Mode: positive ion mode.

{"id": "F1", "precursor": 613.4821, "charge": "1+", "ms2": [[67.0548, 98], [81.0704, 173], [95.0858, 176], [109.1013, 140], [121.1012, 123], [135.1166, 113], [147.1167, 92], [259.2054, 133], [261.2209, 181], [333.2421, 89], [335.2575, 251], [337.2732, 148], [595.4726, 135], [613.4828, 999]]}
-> Ion formula C39H65O5+; adduct and structure open. Confidence 1.00. Eluted at 8.3 min.
Annotated peaks: 67.0548 C5H7+; 81.0704 C6H9+; 95.0858 C7H11+; 109.1013 C8H13+; 121.1012 C9H13+; 135.1166 C10H15+; 147.1167 C11H15+; 259.2054 C18H27O+; 261.2209 C18H29O+; 333.2421 C21H33O3+; 335.2575 C21H35O3+; 337.2732 C21H37O3+; 595.4726 C39H63O4+ (loss of H2O); 613.4828 C39H65O5+ precursor

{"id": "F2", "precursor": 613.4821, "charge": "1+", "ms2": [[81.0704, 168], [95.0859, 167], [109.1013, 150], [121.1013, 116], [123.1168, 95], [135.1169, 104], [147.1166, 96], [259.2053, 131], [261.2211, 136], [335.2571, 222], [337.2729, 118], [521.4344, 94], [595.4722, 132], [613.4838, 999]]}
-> Ion formula C39H65O5+; adduct and structure open. Confidence 1.00. Eluted at 8.4 min.
Annotated peaks: 81.0704 C6H9+; 95.0859 C7H11+; 109.1013 C8H13+; 121.1013 C9H13+; 123.1168 C9H15+; 135.1169 C10H15+; 147.1166 C11H15+; 259.2053 C18H27O+; 261.2211 C18H29O+; 335.2571 C21H35O3+; 337.2729 C21H37O3+; 521.4344 C36H57O2+ (loss of C3H8O3); 595.4722 C39H63O4+ (loss of H2O); 613.4838 C39H65O5+ precursor

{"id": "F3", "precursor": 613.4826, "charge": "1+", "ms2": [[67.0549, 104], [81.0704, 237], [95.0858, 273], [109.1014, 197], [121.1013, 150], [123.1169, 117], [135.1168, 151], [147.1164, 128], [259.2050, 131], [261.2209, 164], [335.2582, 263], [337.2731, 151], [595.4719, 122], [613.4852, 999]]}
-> Ion formula C39H65O5+; adduct and structure open. Likely class: Glycerolipids. Confidence 1.00. Eluted at 8.4 min.
Annotated peaks: 67.0549 C5H7+; 81.0704 C6H9+; 95.0858 C7H11+; 109.1014 C8H13+; 121.1013 C9H13+; 123.1169 C9H15+; 135.1168 C10H15+; 147.1164 C11H15+; 259.2050 C18H27O+; 261.2209 C18H29O+; 335.2582 C21H35O3+; 337.2731 C21H37O3+; 595.4719 C39H63O4+ (loss of H2O); 613.4852 C39H65O5+ precursor

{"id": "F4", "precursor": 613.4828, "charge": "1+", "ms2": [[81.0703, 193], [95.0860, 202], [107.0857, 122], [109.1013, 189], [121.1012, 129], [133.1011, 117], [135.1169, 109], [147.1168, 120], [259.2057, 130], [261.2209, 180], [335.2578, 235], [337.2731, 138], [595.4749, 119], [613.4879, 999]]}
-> Tentative: DG 36:6 (C39H64O5, [M+H]+). Sum composition; the individual chains are not resolved. Eluted at 8.4 min.
Annotated peaks: 81.0703 C6H9+; 95.0860 C7H11+; 107.0857 C8H11+; 109.1013 C8H13+; 121.1012 C9H13+; 133.1011 C10H13+; 135.1169 C10H15+; 147.1168 C11H15+; 259.2057 C18H27O+; 261.2209 C18H29O+; 335.2578 C21H35O3+; 613.4879 C39H65O5+ precursor

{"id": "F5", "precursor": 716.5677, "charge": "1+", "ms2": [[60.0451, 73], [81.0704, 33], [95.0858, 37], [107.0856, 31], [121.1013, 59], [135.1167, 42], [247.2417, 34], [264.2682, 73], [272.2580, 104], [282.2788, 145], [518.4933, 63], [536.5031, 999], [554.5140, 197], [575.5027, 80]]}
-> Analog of HexCer 34:0;O4; mass difference -18.0106, -H2O. That gives C40H78NO9+. Treat the relationship as a lead only. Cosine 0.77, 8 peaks. Eluted at 8.4 min.
Annotated peaks: 247.2417 C18H31+; 264.2682 C18H34N+; 272.2580 C16H34NO2+; 282.2788 C18H36NO+; 518.4933 C34H64NO2+; 536.5031 C34H66NO3+; 554.5140 C34H68NO4+

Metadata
Sample origin: Veronicastrum virginicum
Acquired on: Orbitrap Fusion
Material: stem
Setting: botanical garden, adult live plants
Study: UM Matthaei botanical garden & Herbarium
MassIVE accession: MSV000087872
